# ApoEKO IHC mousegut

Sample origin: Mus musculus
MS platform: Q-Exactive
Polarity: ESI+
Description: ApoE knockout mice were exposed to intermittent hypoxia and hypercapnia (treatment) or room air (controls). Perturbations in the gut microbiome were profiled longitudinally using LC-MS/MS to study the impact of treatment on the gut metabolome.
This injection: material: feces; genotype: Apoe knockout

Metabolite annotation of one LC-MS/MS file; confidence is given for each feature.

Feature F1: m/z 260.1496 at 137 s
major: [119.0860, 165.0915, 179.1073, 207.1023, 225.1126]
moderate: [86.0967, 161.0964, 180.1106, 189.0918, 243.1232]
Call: Composition C12H22NO5+; not identified further.
Peak formulas, by exact mass: 243.1232 = C12H19O5+ (loss of NH3); 225.1126 = C12H17O4+ (loss of H2O + NH3); 207.1023 = C12H15O3+ (loss of 2 H2O + NH3); 189.0918 = C12H13O2+ (loss of H9NO3); 179.1073 = C11H15O2+ (loss of CH7NO3); 165.0915 = C10H13O2+ (loss of C2H9NO3); 161.0964 = C11H13O+ (loss of CH9NO4); 119.0860 = C9H11+ (loss of C3H11NO5)

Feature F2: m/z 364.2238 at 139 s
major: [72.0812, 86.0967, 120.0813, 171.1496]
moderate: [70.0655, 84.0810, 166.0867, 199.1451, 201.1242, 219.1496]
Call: C19H30N3O4+; most likely C19H29N3O4 as [M+H]+. No structure assigned.
Possible structures for C19H29N3O4 [M+H]+ (probability): Val-Val-Phe, CC(C)C(N)C(=O)NC(C(=O)NC(Cc1ccccc1)C(=O)O)C(C)C (10%); not listed (90%)
Peak formulas, by exact mass: 219.1496 = C13H19N2O+ (loss of C6H11NO3); 201.1242 = C9H17N2O3+ (loss of C10H13NO); 199.1451 = C10H19N2O2+ (loss of C9H11NO2); 171.1496 = C9H19N2O+ (loss of C10H11NO3); 166.0867 = C9H12NO2+ (loss of C10H18N2O2); 120.0813 = C8H10N+; 86.0967 = C5H12N+; 84.0810 = C5H10N+; 72.0812 = C4H10N+; 70.0655 = C4H8N+

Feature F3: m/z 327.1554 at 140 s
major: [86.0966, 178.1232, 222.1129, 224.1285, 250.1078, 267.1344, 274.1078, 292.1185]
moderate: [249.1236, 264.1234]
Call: Tentative composition C15H23N2O6+.
Peak formulas, by exact mass: 292.1185 = C15H18NO5+ (loss of H2O + NH3); 274.1078 = C15H16NO4+ (loss of 2 H2O + NH3); 267.1344 = C13H19N2O4+ (loss of C2H4O2); 264.1234 = C14H18NO4+ (loss of CH5NO2); 250.1078 = C13H16NO4+ (loss of C2H7NO2); 249.1236 = C13H17N2O3+ (loss of C2H6O3); 224.1285 = C12H18NO3+ (loss of C3H5NO3); 222.1129 = C12H16NO3+ (loss of C3H7NO3); 178.1232 = C11H16NO+ (loss of C4H7NO5); 86.0966 = C5H12N+

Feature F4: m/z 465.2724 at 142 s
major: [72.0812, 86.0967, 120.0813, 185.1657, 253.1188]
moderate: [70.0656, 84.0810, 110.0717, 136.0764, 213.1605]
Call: Composition C23H37N4O6+; not identified further.
Peak formulas, by exact mass: 253.1188 = C12H17N2O4+; 213.1605 = C11H21N2O2+; 185.1657 = C10H21N2O+; 136.0764 = C8H10NO+; 120.0813 = C8H10N+; 110.0717 = C5H8N3+; 86.0967 = C5H12N+; 84.0810 = C5H10N+; 72.0812 = C4H10N+; 70.0656 = C4H8N+

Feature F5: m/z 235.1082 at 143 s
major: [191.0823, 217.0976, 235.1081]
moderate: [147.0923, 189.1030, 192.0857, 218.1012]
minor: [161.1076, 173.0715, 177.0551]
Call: Composition C12H15N2O3+; not identified further.
Peak formulas, by exact mass: 235.1081 = precursor; 217.0976 = C12H13N2O2+ (loss of H2O); 191.0823 = C10H11N2O2+ (loss of C2H4O); 189.1030 = C11H13N2O+ (loss of CH2O2); 161.1076 = C10H13N2+ (loss of C2H2O3); 147.0923 = C9H11N2+ (loss of C3H4O3)

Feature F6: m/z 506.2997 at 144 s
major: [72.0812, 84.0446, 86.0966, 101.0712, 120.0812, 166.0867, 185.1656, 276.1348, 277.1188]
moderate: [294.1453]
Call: C25H40N5O6+; most likely C25H39N5O6 as [M+H]+. No structure assigned. Likely class: Polypeptides.
Possible structures for C25H39N5O6 [M+H]+ (probability): CCC(C)C(N)C(=O)NC(C(=O)NC(CCC(N)=O)C(=O)NC(Cc1ccccc1)C(=O)O)C(C)C (in silico) (20%); not listed (80%)
Peak formulas, by exact mass: 294.1453 = C14H20N3O4+; 277.1188 = C14H17N2O4+; 276.1348 = C14H18N3O3+; 185.1656 = C10H21N2O+; 166.0867 = C9H12NO2+; 120.0812 = C8H10N+; 101.0712 = C4H9N2O+; 86.0966 = C5H12N+; 84.0446 = C4H6NO+; 72.0812 = C4H10N+

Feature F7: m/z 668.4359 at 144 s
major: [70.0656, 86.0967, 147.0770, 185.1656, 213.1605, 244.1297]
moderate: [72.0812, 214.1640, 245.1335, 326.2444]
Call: C32H58N7O8+; most likely C32H57N7O8 as [M+H]+. No structure assigned.
Peak formulas, by exact mass: 326.2444 = C17H32N3O3+; 244.1297 = C10H18N3O4+; 213.1605 = C11H21N2O2+; 185.1656 = C10H21N2O+; 147.0770 = C5H11N2O3+; 86.0967 = C5H12N+; 72.0812 = C4H10N+; 70.0656 = C4H8N+

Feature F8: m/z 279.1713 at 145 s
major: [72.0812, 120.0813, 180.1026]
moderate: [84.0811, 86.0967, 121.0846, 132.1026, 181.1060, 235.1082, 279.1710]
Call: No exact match. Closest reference: Valylphenylalanine, CC(C)C(N)C(=O)NC(Cc1ccccc1)C(=O)O ([M+H]+ 265.1547), shifted by +14.0157 (+CH2). Ion C15H23N2O3+, neutral C15H22N2O3. Treat the relationship as a lead only.
Peak formulas, by exact mass: 279.1710 = precursor; 180.1026 = C10H14NO2+ (loss of C5H9NO); 120.0813 = C8H10N+ (loss of C7H13NO3); 86.0967 = C5H12N+ (loss of C10H11NO3); 72.0812 = C4H10N+

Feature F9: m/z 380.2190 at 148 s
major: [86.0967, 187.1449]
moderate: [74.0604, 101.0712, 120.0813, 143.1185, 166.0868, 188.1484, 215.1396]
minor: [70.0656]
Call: C19H30N3O5+; most likely C19H29N3O5 as [M+H]+. No structure assigned.
Possible structures for C19H29N3O5 [M+H]+ (probability): Thr-Ile-Phe, CCC(C)C(NC(=O)C(N)C(C)O)C(=O)NC(Cc1ccccc1)C(=O)O (44%); Thr-Leu-Phe, CC(C)CC(NC(=O)C(N)C(C)O)C(=O)NC(Cc1ccccc1)C(=O)O (7%); not listed (49%)
Peak formulas, by exact mass: 215.1396 = C10H19N2O3+ (loss of C9H11NO2); 187.1449 = C9H19N2O2+ (loss of C10H11NO3); 166.0868 = C9H12NO2+; 143.1185 = C7H15N2O+; 120.0813 = C8H10N+; 101.0712 = C4H9N2O+; 86.0967 = C5H12N+; 74.0604 = C3H8NO+; 70.0656 = C4H8N+

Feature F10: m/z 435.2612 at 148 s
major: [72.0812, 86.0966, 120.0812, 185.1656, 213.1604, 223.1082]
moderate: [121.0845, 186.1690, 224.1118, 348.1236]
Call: C22H35N4O5+; most likely C22H34N4O5 as [M+H]+. No structure assigned.
Possible structures for C22H34N4O5 [M+H]+ (probability): CC(C)CC(NC(=O)C(N)C(C)C)C(=O)NC(Cc1ccccc1)C(=O)NCC(=O)O (in silico) (12%); CCC(C)C(NC(=O)C(N)C(C)C)C(=O)NC(Cc1ccccc1)C(=O)NCC(=O)O (in silico) (3%); not listed (85%)
Peak formulas, by exact mass: 223.1082 = C11H15N2O3+; 213.1604 = C11H21N2O2+; 185.1656 = C10H21N2O+; 120.0812 = C8H10N+; 86.0966 = C5H12N+; 72.0812 = C4H10N+

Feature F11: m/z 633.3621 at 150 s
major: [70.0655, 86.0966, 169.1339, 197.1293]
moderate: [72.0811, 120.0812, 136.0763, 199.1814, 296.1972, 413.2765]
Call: C31H49N6O8+; most likely C31H48N6O8 as [M+H]+. No structure assigned.
Possible structures for C31H48N6O8 [M+H]+ (probability): CC(C)C(NC(=O)C(NC(=O)C(NC(=O)C1CCCN1C(=O)C(Cc1ccc(O)cc1)NC(=O)CN)C(C)C)C(C)C)C(=O)O (in silico) (22%); not listed (78%)
Peak formulas, by exact mass: 413.2765 = C20H37N4O5+; 296.1972 = C15H26N3O3+; 199.1814 = C11H23N2O+; 197.1293 = C10H17N2O2+; 169.1339 = C9H17N2O+; 136.0763 = C8H10NO+; 120.0812 = C8H10N+; 86.0966 = C5H12N+; 72.0811 = C4H10N+; 70.0655 = C4H8N+

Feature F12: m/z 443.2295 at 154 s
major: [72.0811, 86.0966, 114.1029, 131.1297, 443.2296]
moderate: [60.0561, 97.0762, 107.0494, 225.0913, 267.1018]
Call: C23H31N4O5+; most likely C23H30N4O5 as [M+H]+. No structure assigned.
Peak formulas, by exact mass: 443.2296 = precursor; 267.1018 = C17H15O3+ (loss of C6H16N4O2); 225.0913 = C15H13O2+; 131.1297 = C5H15N4+; 114.1029 = C5H12N3+; 107.0494 = C7H7O+; 97.0762 = C5H9N2+; 86.0966 = C5H12N+; 72.0811 = C4H10N+

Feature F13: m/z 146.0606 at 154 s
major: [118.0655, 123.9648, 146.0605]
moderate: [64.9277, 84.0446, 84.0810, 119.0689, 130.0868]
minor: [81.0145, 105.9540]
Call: Composition C9H8NO+; not identified further.
Peak formulas, by exact mass: 146.0605 = precursor; 118.0655 = C8H8N+ (loss of CO)

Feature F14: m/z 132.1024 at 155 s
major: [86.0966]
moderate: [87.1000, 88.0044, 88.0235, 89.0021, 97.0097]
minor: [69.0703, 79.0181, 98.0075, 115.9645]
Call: C6H14NO2+; most likely C6H13NO2 as [M+H]+. No structure assigned.
Possible structures for C6H13NO2 [M+H]+ (probability): Leucine, CC(C)CC(N)C(=O)O (13%); Isoleucine, CCC(C)C(N)C(=O)O (6%); Norleucine, CCCCC(N)C(=O)O (4%); not listed (77%)
Peak formulas, by exact mass: 86.0966 = C5H12N+ (loss of CH2O2); 69.0703 = C5H9+ (loss of CH5NO2)

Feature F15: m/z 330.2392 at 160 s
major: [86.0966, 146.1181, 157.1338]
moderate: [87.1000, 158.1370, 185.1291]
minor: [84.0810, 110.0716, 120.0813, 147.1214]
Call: C16H32N3O4+; most likely C16H31N3O4 as [M+H]+. No structure assigned.
Peak formulas, by exact mass: 185.1291 = C9H17N2O2+ (loss of C7H15NO2); 157.1338 = C8H17N2O+ (loss of C8H15NO3); 146.1181 = C7H16NO2+ (loss of C9H16N2O2); 120.0813 = C8H10N+; 86.0966 = C5H12N+; 84.0810 = C5H10N+

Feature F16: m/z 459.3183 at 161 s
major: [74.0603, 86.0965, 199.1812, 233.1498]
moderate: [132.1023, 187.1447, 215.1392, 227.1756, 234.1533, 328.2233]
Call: C22H43N4O6+; most likely C22H42N4O6 as [M+H]+. No structure assigned.
Peak formulas, by exact mass: 328.2233 = C16H30N3O4+ (loss of C6H13NO2); 233.1498 = C10H21N2O4+; 227.1756 = C12H23N2O2+; 215.1392 = C10H19N2O3+; 199.1812 = C11H23N2O+; 187.1447 = C9H19N2O2+; 132.1023 = C6H14NO2+; 86.0965 = C5H12N+; 74.0603 = C3H8NO+

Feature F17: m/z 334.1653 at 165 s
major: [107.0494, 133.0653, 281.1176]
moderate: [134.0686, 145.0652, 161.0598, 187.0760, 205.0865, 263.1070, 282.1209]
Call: C18H24NO5+; most likely C18H20O5 as [M+NH4]+. No structure assigned.
Peak formulas, by exact mass: 281.1176 = C18H17O3+ (loss of 2 H2O + NH3); 263.1070 = C18H15O2+ (loss of H9NO3); 205.0865 = C12H13O3+ (loss of C6H11NO2); 187.0760 = C12H11O2+ (loss of C6H13NO3); 161.0598 = C10H9O2+ (loss of C8H15NO3); 145.0652 = C10H9O+ (loss of C8H15NO4); 133.0653 = C9H9O+; 107.0494 = C7H7O+

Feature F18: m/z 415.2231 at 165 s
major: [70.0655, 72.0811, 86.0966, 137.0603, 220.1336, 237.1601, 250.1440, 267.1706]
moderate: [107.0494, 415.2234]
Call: C23H31N2O5+; most likely C23H30N2O5 as [M+H]+. No structure assigned.
Possible structures for C23H30N2O5 [M+H]+ (probability): COc1cc(CCC(=O)NCCCCNC(=O)CCc2ccc(O)cc2)ccc1O (in silico) (21%); not listed (79%)
Peak formulas, by exact mass: 415.2234 = precursor; 267.1706 = C14H23N2O3+ (loss of C9H8O2); 250.1440 = C14H20NO3+ (loss of C9H11NO2); 237.1601 = C13H21N2O2+ (loss of C10H10O3); 220.1336 = C13H18NO2+ (loss of C10H13NO3); 137.0603 = C8H9O2+; 107.0494 = C7H7O+; 86.0966 = C5H12N+; 72.0811 = C4H10N+; 70.0655 = C4H8N+

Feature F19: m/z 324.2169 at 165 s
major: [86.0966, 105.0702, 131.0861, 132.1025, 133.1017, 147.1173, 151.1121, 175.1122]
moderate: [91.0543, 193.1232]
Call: Level 3: C18H29NO4 | [M+H]+ | JA-L-Ile or isomer | CCC=CCC1C(=O)CCC1CC(=O)NC(C(=O)O)C(C)CC.
Peak formulas, by exact mass: 193.1232 = C12H17O2+ (loss of C6H13NO2); 175.1122 = C12H15O+ (loss of C6H15NO3); 151.1121 = C10H15O+ (loss of C8H15NO3); 147.1173 = C11H15+ (loss of C7H15NO4); 133.1017 = C10H13+ (loss of C8H17NO4); 132.1025 = C6H14NO2+ (loss of C12H16O2); 131.0861 = C10H11+ (loss of C8H19NO4); 105.0702 = C8H9+; 91.0543 = C7H7+; 86.0966 = C5H12N+

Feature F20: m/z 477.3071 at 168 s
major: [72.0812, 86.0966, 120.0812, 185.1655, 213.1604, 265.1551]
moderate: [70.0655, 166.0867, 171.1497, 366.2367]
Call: C25H41N4O5+; most likely C25H40N4O5 as [M+H]+. No structure assigned. Likely class: Polypeptides.
Possible structures for C25H40N4O5 [M+H]+ (probability): CCC(C)C(N)C(=O)NC(C(=O)NC(C(=O)NC(Cc1ccccc1)C(=O)O)C(C)C)C(C)C (in silico) (19%); CC(C)CC(N)C(=O)NC(C(=O)NC(C(=O)NC(Cc1ccccc1)C(=O)O)C(C)C)C(C)C (in silico) (3%); not listed (78%)
Peak formulas, by exact mass: 265.1551 = C14H21N2O3+; 213.1604 = C11H21N2O2+; 185.1655 = C10H21N2O+; 171.1497 = C9H19N2O+; 166.0867 = C9H12NO2+; 120.0812 = C8H10N+; 86.0966 = C5H12N+; 72.0812 = C4H10N+; 70.0655 = C4H8N+

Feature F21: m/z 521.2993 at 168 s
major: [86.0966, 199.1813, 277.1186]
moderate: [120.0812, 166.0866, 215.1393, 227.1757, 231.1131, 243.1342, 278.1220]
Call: C26H41N4O7+; most likely C26H40N4O7 as [M+H]+. No structure assigned.
Possible structures for C26H40N4O7 [M+H]+ (probability): CCC(C)C(N)C(=O)NC(C(=O)NC(CCC(=O)O)C(=O)NC(Cc1ccccc1)C(=O)O)C(C)CC (in silico) (11%); CCC(C)C(N)C(=O)NC(CC(C)C)C(=O)NC(CCC(=O)O)C(=O)NC(Cc1ccccc1)C(=O)O (in silico) (4%); CCC(C)C(NC(=O)C(N)CC(C)C)C(=O)NC(CCC(=O)O)C(=O)NC(Cc1ccccc1)C(=O)O (in silico) (4%); not listed (81%)
Peak formulas, by exact mass: 277.1186 = C14H17N2O4+; 243.1342 = C11H19N2O4+; 231.1131 = C13H15N2O2+; 227.1757 = C12H23N2O2+; 215.1393 = C10H19N2O3+; 199.1813 = C11H23N2O+; 166.0866 = C9H12NO2+; 120.0812 = C8H10N+; 86.0966 = C5H12N+

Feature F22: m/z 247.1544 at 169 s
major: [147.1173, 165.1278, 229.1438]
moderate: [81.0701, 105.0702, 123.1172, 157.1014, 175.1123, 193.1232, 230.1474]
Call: C12H23O5+; most likely C12H22O5 as [M+H]+. No structure assigned.
Possible structures for C12H22O5 [M+H]+ (probability): 3-hydroxydodecanedioic acid, O=C(O)CCCCCCCCC(O)CC(=O)O (43%); 6-hydroxydodecanedioic acid, O=C(O)CCCCCC(O)CCCCC(=O)O (8%); 5-hydroxydodecanedioic acid, O=C(O)CCCCCCC(O)CCCC(=O)O (5%); not listed (44%)
Peak formulas, by exact mass: 229.1438 = C12H21O4+ (loss of H2O); 193.1232 = C12H17O2+ (loss of 3 H2O); 175.1123 = C12H15O+ (loss of H8O4); 165.1278 = C11H17O+ (loss of CH6O4); 157.1014 = C12H13+ (loss of H10O5); 147.1173 = C11H15+ (loss of CH8O5); 123.1172 = C9H15+ (loss of C3H8O5); 105.0702 = C8H9+ (loss of C4H14O5); 81.0701 = C6H9+ (loss of C6H14O5)

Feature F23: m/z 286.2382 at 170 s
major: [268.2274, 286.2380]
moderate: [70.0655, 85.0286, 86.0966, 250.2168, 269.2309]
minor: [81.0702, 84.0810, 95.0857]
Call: C16H32NO3+; most likely C16H31NO3 as [M+H]+. No structure assigned.
Possible structures for C16H31NO3 [M+H]+ (probability): CC1NC(CCCCCCCCCC(=O)O)CCC1O (in silico) (13%); not listed (87%)
Peak formulas, by exact mass: 286.2380 = precursor; 268.2274 = C16H30NO2+ (loss of H2O); 250.2168 = C16H28NO+ (loss of 2 H2O); 95.0857 = C7H11+ (loss of C9H21NO3); 86.0966 = C5H12N+; 85.0286 = C4H5O2+; 84.0810 = C5H10N+; 81.0702 = C6H9+; 70.0655 = C4H8N+

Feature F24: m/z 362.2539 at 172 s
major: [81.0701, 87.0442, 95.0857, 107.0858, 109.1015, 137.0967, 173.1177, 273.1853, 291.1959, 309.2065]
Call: Composition C18H36NO6+; not identified further.
Peak formulas, by exact mass: 309.2065 = C18H29O4+ (loss of 2 H2O + NH3); 291.1959 = C18H27O3+ (loss of H9NO3); 273.1853 = C18H25O2+ (loss of H11NO4); 173.1177 = C9H17O3+ (loss of C9H19NO3); 137.0967 = C9H13O+; 109.1015 = C8H13+; 107.0858 = C8H11+; 95.0857 = C7H11+; 87.0442 = C4H7O2+; 81.0701 = C6H9+

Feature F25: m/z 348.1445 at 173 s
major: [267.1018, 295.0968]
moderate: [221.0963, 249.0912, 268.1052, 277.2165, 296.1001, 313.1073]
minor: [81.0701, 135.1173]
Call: C18H22NO6+; most likely C18H18O6 as [M+NH4]+. No structure assigned.
Possible structures for C18H18O6 [M+NH4]+ (probability): O=C(O)CCc1ccc(O)c(-c2cc(CCC(=O)O)ccc2O)c1 (21%); 2,2-bis(3-hydroxyphenyl)hexanedioic acid, O=C(O)CCCC(C(=O)O)(c1cccc(O)c1)c1cccc(O)c1 (5%); not listed (74%)
Peak formulas, by exact mass: 313.1073 = C18H17O5+ (loss of H2O + NH3); 295.0968 = C18H15O4+ (loss of 2 H2O + NH3); 267.1018 = C17H15O3+ (loss of CH7NO3); 249.0912 = C17H13O2+ (loss of CH9NO4); 221.0963 = C16H13O+ (loss of C2H9NO5); 135.1173 = C10H15+; 81.0701 = C6H9+

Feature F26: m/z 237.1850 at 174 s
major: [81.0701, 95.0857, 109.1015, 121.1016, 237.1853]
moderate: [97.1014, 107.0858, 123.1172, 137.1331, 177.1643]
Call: C15H25O2+; most likely C15H24O2 as [M+H]+. No structure assigned.
Peak formulas, by exact mass: 237.1853 = precursor; 177.1643 = C13H21+ (loss of C2H4O2); 137.1331 = C10H17+ (loss of C5H8O2); 123.1172 = C9H15+ (loss of C6H10O2); 121.1016 = C9H13+ (loss of C6H12O2); 109.1015 = C8H13+ (loss of C7H12O2); 107.0858 = C8H11+ (loss of C7H14O2); 97.1014 = C7H13+ (loss of C8H12O2); 95.0857 = C7H11+ (loss of C8H14O2); 81.0701 = C6H9+ (loss of C9H16O2)

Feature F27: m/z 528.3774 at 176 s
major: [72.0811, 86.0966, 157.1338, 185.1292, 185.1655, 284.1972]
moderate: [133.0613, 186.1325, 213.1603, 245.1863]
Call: C26H50N5O6+; most likely C26H49N5O6 as [M+H]+. No structure assigned.
Peak formulas, by exact mass: 284.1972 = C14H26N3O3+; 245.1863 = C12H25N2O3+; 213.1603 = C11H21N2O2+; 185.1655 = C10H21N2O+; 185.1292 = C9H17N2O2+; 157.1338 = C8H17N2O+; 133.0613 = C4H9N2O3+; 86.0966 = C5H12N+; 72.0811 = C4H10N+

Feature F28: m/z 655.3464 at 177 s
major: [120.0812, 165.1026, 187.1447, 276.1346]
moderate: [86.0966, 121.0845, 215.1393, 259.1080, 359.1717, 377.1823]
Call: C33H47N6O8+; most likely C33H46N6O8 as [M+H]+. No structure assigned.
Peak formulas, by exact mass: 377.1823 = C18H25N4O5+; 276.1346 = C14H18N3O3+; 259.1080 = C14H15N2O3+; 215.1393 = C10H19N2O3+; 187.1447 = C9H19N2O2+; 165.1026 = C9H13N2O+; 120.0812 = C8H10N+; 86.0966 = C5H12N+

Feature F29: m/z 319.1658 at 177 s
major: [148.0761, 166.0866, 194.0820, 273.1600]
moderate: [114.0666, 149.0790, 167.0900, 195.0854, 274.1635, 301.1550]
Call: C17H23N2O4+; most likely C17H22N2O4 as [M+H]+. No structure assigned.
Peak formulas, by exact mass: 301.1550 = C17H21N2O3+ (loss of H2O); 273.1600 = C16H21N2O2+ (loss of CH2O2); 194.0820 = C10H12NO3+ (loss of C7H11NO); 166.0866 = C9H12NO2+ (loss of C8H11NO2); 148.0761 = C9H10NO+ (loss of C8H13NO3)

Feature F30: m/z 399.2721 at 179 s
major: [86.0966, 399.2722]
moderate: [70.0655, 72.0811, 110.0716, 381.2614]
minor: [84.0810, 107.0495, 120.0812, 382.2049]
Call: Formula only (level 4): C18H34N6O4, [M+H]+.
Peak formulas, by exact mass: 399.2722 = precursor; 381.2614 = C18H33N6O3+ (loss of H2O); 120.0812 = C8H10N+; 110.0716 = C5H8N3+; 107.0495 = C7H7O+; 86.0966 = C5H12N+; 84.0810 = C5H10N+; 72.0811 = C4H10N+; 70.0655 = C4H8N+

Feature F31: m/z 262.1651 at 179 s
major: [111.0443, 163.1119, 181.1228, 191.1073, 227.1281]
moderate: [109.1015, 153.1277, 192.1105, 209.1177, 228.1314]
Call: C12H24NO5+; most likely C12H20O5 as [M+NH4]+. No structure assigned.
Possible structures for C12H20O5 [M+NH4]+ (probability): 4-Oxododecanedioic acid, O=C(O)CCCCCCCC(=O)CCC(=O)O (30%); 6-Oxododecanedioic acid, O=C(O)CCCCCC(=O)CCCCC(=O)O (4%); not listed (66%)
Peak formulas, by exact mass: 227.1281 = C12H19O4+ (loss of H2O + NH3); 209.1177 = C12H17O3+ (loss of 2 H2O + NH3); 191.1073 = C12H15O2+ (loss of H9NO3); 181.1228 = C11H17O2+ (loss of CH7NO3); 163.1119 = C11H15O+ (loss of CH9NO4); 153.1277 = C10H17O+ (loss of C2H7NO4); 111.0443 = C6H7O2+ (loss of C6H17NO3); 109.1015 = C8H13+ (loss of C4H11NO5)

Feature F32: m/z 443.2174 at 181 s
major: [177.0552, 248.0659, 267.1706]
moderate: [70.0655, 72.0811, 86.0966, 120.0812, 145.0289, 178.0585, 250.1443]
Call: Composition C24H31N2O6+; not identified further. Likely class: Cinnamic acids and derivatives.
Peak formulas, by exact mass: 267.1706 = C14H23N2O3+ (loss of C10H8O3); 250.1443 = C14H20NO3+ (loss of C10H11NO3); 177.0552 = C10H9O3+; 145.0289 = C9H5O2+; 120.0812 = C8H10N+; 86.0966 = C5H12N+; 72.0811 = C4H10N+; 70.0655 = C4H8N+

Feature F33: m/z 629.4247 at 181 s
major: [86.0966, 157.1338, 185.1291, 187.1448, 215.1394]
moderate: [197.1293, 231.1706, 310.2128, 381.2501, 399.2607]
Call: C30H57N6O8+; most likely C30H56N6O8 as [M+H]+. No structure assigned.
Peak formulas, by exact mass: 399.2607 = C19H35N4O5+; 310.2128 = C16H28N3O3+; 231.1706 = C11H23N2O3+; 215.1394 = C10H19N2O3+; 197.1293 = C10H17N2O2+; 187.1448 = C9H19N2O2+; 185.1291 = C9H17N2O2+; 157.1338 = C8H17N2O+; 86.0966 = C5H12N+

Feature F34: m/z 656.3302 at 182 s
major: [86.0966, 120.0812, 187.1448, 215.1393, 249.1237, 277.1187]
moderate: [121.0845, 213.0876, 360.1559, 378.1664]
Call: C33H46N5O9+; most likely C33H45N5O9 as [M+H]+. No structure assigned.
Possible structures for C33H45N5O9 [M+H]+ (probability): CCC(C)C(NC(=O)C(NC(=O)C(CCC(=O)O)NC(=O)C(N)Cc1ccccc1)C(C)O)C(=O)NC(Cc1ccccc1)C(=O)O (in silico) (7%); CC(C)CC(NC(=O)C(NC(=O)C(CCC(=O)O)NC(=O)C(N)Cc1ccccc1)C(C)O)C(=O)NC(Cc1ccccc1)C(=O)O (in silico) (6%); not listed (87%)
Peak formulas, by exact mass: 378.1664 = C18H24N3O6+; 360.1559 = C18H22N3O5+; 277.1187 = C14H17N2O4+; 249.1237 = C13H17N2O3+; 215.1393 = C10H19N2O3+; 213.0876 = C9H13N2O4+; 187.1448 = C9H19N2O2+; 120.0812 = C8H10N+; 86.0966 = C5H12N+

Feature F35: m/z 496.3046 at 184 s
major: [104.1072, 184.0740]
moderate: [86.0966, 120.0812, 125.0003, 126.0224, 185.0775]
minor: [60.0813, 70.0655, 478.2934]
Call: C23H47NO8P+; most likely C23H46NO8P as [M+H]+. No structure assigned.
Peak formulas, by exact mass: 184.0740 = C5H15NO4P+; 125.0003 = C2H6O4P+; 120.0812 = C8H10N+; 104.1072 = C5H14NO+; 86.0966 = C5H12N+; 70.0655 = C4H8N+

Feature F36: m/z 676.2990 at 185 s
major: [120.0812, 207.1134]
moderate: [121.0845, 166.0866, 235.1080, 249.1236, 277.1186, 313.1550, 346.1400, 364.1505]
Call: C35H42N5O9+; most likely C35H41N5O9 as [M+H]+. No structure assigned.
Possible structures for C35H41N5O9 [M+H]+ (probability): NC(Cc1ccccc1)C(=O)NC(CCC(=O)O)C(=O)NC(CO)C(=O)NC(Cc1ccccc1)C(=O)NC(Cc1ccccc1)C(=O)O (in silico) (19%); NC(CO)C(=O)NC(Cc1ccccc1)C(=O)NC(CCC(=O)O)C(=O)NC(Cc1ccccc1)C(=O)NC(Cc1ccccc1)C(=O)O (in silico) (3%); not listed (78%)
Peak formulas, by exact mass: 364.1505 = C17H22N3O6+; 346.1400 = C17H20N3O5+; 313.1550 = C18H21N2O3+; 277.1186 = C14H17N2O4+; 249.1236 = C13H17N2O3+; 235.1080 = C12H15N2O3+; 207.1134 = C11H15N2O2+; 166.0866 = C9H12NO2+; 120.0812 = C8H10N+

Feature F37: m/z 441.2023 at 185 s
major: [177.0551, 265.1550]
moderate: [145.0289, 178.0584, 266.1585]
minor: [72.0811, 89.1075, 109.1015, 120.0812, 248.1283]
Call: Neutral formula C24H28N2O6 ([M+H]+); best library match Diferuloyl putrescine, SMILES COc1cc(C=CC(=O)NCCCCNC(=O)C=Cc2ccc(O)c(OC)c2)ccc1O.
Peak formulas, by exact mass: 265.1550 = C14H21N2O3+ from *NCCCCNC(=O)C=Cc1ccc(O)c(OC)c1; 248.1283 = C14H18NO3+ from *CCCCNC(=O)C=Cc1ccc(O)c(OC)c1; 177.0551 = C10H9O3+ feruloyl acylium; 145.0289 = C9H5O2+

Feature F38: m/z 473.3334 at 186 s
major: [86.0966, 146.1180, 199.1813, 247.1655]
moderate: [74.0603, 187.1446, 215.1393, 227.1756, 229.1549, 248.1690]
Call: Formula C23H44N4O6 ([M+H]+), rings plus double bonds: 4. No structure assigned.
Peak formulas, by exact mass: 247.1655 = C11H23N2O4+; 229.1549 = C11H21N2O3+; 227.1756 = C12H23N2O2+; 215.1393 = C10H19N2O3+; 199.1813 = C11H23N2O+; 187.1446 = C9H19N2O2+; 146.1180 = C7H16NO2+; 86.0966 = C5H12N+; 74.0603 = C3H8NO+
